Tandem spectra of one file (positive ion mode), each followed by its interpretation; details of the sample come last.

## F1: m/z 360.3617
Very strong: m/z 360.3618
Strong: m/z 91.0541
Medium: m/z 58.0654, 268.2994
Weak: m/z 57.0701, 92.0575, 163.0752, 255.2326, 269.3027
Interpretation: The ion is C25H46N+. Class: Benzene and substituted derivatives. Eluted at 7.7 min.
Peaks: 58.0654 C3H8N+ | 91.0541 C7H7+ | 268.2994 C18H38N+ loss of C7H8 | 360.3618 C25H46N+ precursor

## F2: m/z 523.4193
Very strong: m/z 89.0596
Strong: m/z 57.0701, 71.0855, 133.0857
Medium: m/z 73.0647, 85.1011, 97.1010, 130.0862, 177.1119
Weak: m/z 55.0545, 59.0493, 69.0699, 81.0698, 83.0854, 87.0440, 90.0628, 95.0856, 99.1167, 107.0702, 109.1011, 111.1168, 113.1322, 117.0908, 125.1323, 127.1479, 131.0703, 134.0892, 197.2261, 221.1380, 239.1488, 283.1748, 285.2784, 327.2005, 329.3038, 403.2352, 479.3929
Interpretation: Ion C28H59O8+, likely [M+H]+ of C28H58O8; structure open. Class: Organooxygen compounds. Eluted at 8.1 min.
Peaks: 57.0701 C4H9+ | 71.0855 C5H11+ | 73.0647 C4H9O+ | 83.0854 C6H11+ | 85.1011 C6H13+ | 97.1010 C7H13+ | 117.0908 C6H13O2+ | 479.3929 C26H55O7+ loss of C2H4O
Candidates for C28H58O8 [M+H]+, with the chance of each: CCCCCCCCCCCCCCOCCOCCOCCOCCOCCOCCOCCO, p=0.48 | CCCCCCCCCCCC(C)COCCOCCOCCOCCOCCOCCOCCO (in silico), p=0.03 | none of these, p=0.49

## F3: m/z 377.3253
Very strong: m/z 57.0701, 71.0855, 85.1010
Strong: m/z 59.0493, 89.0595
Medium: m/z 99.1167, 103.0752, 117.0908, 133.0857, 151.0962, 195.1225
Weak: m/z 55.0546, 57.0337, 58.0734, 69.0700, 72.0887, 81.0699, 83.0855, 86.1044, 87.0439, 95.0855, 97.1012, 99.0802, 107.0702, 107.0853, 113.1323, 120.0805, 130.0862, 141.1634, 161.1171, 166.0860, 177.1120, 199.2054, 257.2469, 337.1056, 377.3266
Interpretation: The ion is C21H45O5+. Class: Organooxygen compounds. Eluted at 7.7 min.
Peaks: 57.0701 C4H9+ | 59.0493 C3H7O+ | 71.0855 C5H11+ | 85.1010 C6H13+ | 99.1167 C7H15+ | 103.0752 C5H11O2+ | 107.0702 C4H11O3+ | 117.0908 C6H13O2+ | 151.0962 C6H15O4+ | 195.1225 C8H19O5+ | 199.2054 C13H27O+ | 257.2469 C16H33O2+ | 377.3266 C21H45O5+ precursor

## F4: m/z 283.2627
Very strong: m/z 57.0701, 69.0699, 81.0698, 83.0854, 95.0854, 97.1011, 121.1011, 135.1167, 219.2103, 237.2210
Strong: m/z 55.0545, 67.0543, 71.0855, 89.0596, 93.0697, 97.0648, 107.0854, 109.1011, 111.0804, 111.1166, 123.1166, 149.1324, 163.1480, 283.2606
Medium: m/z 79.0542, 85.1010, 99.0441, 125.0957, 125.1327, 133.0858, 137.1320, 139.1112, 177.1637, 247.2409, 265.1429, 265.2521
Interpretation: Level 3: C18H34O2 | [M+H]+ | FA 18:1 or isomer. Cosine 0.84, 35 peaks. Eluted at 8.0 min.
Peaks: 55.0545 C4H7+ | 57.0701 C4H9+ | 67.0543 C5H7+ | 69.0699 C5H9+ | 71.0855 C5H11+ | 79.0542 C6H7+ | 81.0698 C6H9+ | 83.0854 C6H11+ | 85.1010 C6H13+ | 93.0697 C7H9+ | 95.0854 C7H11+ | 97.0648 C6H9O+ | 97.1011 C7H13+ | 107.0854 C8H11+ | 109.1011 C8H13+ | 111.0804 C7H11O+ | 111.1166 C8H15+ | 121.1011 C9H13+ | 123.1166 C9H15+ | 125.0957 C8H13O+ | 135.1167 C10H15+ | 137.1320 C10H17+ | 139.1112 C9H15O+ | 149.1324 C11H17+ | 219.2103 C16H27+ loss of C2H8O2 | 247.2409 C18H31+ loss of 2 H2O | 265.2521 C18H33O+ loss of H2O | 283.2606 C18H35O2+ precursor

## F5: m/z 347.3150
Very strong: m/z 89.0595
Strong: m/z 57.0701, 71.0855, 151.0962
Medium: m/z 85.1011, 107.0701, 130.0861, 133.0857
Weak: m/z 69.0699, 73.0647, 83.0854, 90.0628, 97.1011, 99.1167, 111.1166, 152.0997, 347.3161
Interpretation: The ion is C20H43O4+. Class: Organooxygen compounds. Eluted at 8.1 min.
Peaks: 57.0701 C4H9+ | 71.0855 C5H11+ | 85.1011 C6H13+ | 107.0701 C4H11O3+ | 151.0962 C6H15O4+ | 347.3161 C20H43O4+ precursor

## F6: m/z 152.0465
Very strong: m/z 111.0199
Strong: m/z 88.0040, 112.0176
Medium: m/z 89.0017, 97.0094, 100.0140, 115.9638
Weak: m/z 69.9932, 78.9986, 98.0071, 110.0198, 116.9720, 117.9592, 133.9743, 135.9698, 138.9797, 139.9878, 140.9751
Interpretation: Unassigned. Eluted at 8.0 min.

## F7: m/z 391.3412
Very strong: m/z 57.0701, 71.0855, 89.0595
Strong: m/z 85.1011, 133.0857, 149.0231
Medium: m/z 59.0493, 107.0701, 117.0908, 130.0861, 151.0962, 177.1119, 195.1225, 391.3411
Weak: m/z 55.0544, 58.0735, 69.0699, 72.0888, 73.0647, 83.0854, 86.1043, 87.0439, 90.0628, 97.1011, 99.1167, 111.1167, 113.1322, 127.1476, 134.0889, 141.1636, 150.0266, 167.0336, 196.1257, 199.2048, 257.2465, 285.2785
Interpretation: The ion is C22H47O5+. Class: Organooxygen compounds. Eluted at 8.1 min.
Peaks: 57.0701 C4H9+ | 59.0493 C3H7O+ | 71.0855 C5H11+ | 85.1011 C6H13+ | 99.1167 C7H15+ | 107.0701 C4H11O3+ | 117.0908 C6H13O2+ | 151.0962 C6H15O4+ | 195.1225 C8H19O5+ | 391.3411 C22H47O5+ precursor

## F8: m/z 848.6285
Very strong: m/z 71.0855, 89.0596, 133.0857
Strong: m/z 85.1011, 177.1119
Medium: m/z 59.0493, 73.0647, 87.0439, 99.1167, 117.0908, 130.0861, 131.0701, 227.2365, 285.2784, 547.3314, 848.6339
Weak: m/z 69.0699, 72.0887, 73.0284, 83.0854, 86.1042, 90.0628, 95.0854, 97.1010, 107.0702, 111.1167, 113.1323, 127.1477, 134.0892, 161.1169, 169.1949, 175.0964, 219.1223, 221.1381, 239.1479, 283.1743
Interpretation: Ion C42H90NO15+, likely [M+NH4]+ of C42H86O15; structure open. Class: Organooxygen compounds. Eluted at 7.8 min.
Peaks: 59.0493 C3H7O+ | 71.0855 C5H11+ | 73.0647 C4H9O+ | 85.1011 C6H13+ | 87.0439 C4H7O2+ | 89.0596 C4H9O2+ | 97.1010 C7H13+ | 99.1167 C7H15+ | 113.1323 C8H17+ | 117.0908 C6H13O2+ | 131.0701 C6H11O3+ | 133.0857 C6H13O3+ | 169.1949 C12H25+ | 175.0964 C8H15O4+ | 177.1119 C8H17O4+ | 221.1381 C10H21O5+ | 227.2365 C15H31O+ | 285.2784 C18H37O2+ | 547.3314 C24H51O13+ | 848.6339 C42H90NO15+ precursor
Candidates for C42H86O15 [M+NH4]+, with the chance of each: CCCCCCCCCCCCCCOCCOCCOCCOCCOCCOCCOCCOCCOCCOCCOCCOCCOCCOCCO, p=0.30 | none of these, p=0.70

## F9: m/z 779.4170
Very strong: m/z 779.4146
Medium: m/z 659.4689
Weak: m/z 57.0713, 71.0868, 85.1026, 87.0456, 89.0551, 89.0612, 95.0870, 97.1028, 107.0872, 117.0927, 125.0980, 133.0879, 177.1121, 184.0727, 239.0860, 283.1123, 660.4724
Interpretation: No annotation. Eluted at 7.7 min.

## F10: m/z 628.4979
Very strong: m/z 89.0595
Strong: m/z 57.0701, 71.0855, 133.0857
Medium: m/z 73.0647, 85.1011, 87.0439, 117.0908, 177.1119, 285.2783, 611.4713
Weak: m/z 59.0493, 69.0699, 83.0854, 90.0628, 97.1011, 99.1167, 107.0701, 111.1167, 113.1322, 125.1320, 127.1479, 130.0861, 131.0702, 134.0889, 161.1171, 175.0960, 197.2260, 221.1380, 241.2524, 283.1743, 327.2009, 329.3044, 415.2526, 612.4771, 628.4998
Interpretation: Level 3: related to the [M+NH4]+ ion of Polidocanol, CCCCCCCCCCCCOCCOCCOCCOCCOCCOCCOCCOCCOCCO, with +C2H4 (+28.0313 Da). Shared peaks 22, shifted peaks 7. So [M+NH4]+ of C32H66O10. Likely change: C2H4 more (chain two carbons longer, or two methyls). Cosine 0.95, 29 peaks. Eluted at 8.0 min.
Peaks: 57.0701 C4H9+ | 69.0699 C5H9+ | 71.0855 C5H11+ | 73.0647 C4H9O+ | 83.0854 C6H11+ | 85.1011 C6H13+ | 87.0439 C4H7O2+ | 89.0595 C4H9O2+ | 97.1011 C7H13+ | 99.1167 C7H15+ | 107.0701 C4H11O3+ | 111.1167 C8H15+ | 113.1322 C8H17+ | 117.0908 C6H13O2+ | 125.1320 C9H17+ | 127.1479 C9H19+ | 131.0702 C6H11O3+ | 133.0857 C6H13O3+ | 161.1171 C8H17O3+ | 175.0960 C8H15O4+ | 177.1119 C8H17O4+ | 197.2260 C14H29+ | 221.1380 C10H21O5+ | 241.2524 C16H33O+ | 283.1743 C12H27O7+ | 285.2783 C18H37O2+ | 327.2009 C14H31O8+ | 329.3044 C20H41O3+ | 415.2526 C18H39O10+ | 611.4713 C32H67O10+ loss of NH3 | 628.4998 C32H70NO10+ precursor

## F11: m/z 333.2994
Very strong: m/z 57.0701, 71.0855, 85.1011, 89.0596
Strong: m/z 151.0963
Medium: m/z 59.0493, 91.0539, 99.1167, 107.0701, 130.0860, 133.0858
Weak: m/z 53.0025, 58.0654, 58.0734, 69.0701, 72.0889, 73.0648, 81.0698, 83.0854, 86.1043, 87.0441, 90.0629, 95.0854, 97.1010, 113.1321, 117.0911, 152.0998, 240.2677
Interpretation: The ion is C19H41O4+. Class: Organooxygen compounds. Eluted at 7.7 min.
Peaks: 57.0701 C4H9+ | 59.0493 C3H7O+ | 71.0855 C5H11+ | 85.1011 C6H13+ | 91.0539 C7H7+ | 99.1167 C7H15+ | 107.0701 C4H11O3+ | 151.0963 C6H15O4+

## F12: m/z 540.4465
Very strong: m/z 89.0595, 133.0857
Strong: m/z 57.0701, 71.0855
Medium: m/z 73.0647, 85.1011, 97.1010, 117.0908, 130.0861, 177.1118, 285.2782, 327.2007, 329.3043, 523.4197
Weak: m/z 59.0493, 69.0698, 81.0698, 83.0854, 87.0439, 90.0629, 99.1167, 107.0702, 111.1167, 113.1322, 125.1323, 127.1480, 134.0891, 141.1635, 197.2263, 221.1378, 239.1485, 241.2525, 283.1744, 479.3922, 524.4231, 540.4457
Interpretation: Ion C28H62NO8+, likely [M+NH4]+ of C28H58O8; structure open. Class: Organooxygen compounds. Eluted at 7.8 min.
Peaks: 57.0701 C4H9+ | 59.0493 C3H7O+ | 71.0855 C5H11+ | 73.0647 C4H9O+ | 83.0854 C6H11+ | 85.1011 C6H13+ | 87.0439 C4H7O2+ | 97.1010 C7H13+ | 117.0908 C6H13O2+ | 285.2782 C18H37O2+ | 327.2007 C14H31O8+ | 523.4197 C28H59O8+ loss of NH3 | 540.4457 C28H62NO8+ precursor
Candidates for C28H58O8 [M+NH4]+, with the chance of each: CCCCCCCCCCCCCCOCCOCCOCCOCCOCCOCCOCCO, p=0.48 | none of these, p=0.52

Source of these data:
Source given for the study: built environment
Instrument: Q Exactive
Method: C18 positive ESI Q Exactive Plus
Material: metal surface swab
Extract: 50% ethanol
Surface location: garbage_can
Setting: office building
Study: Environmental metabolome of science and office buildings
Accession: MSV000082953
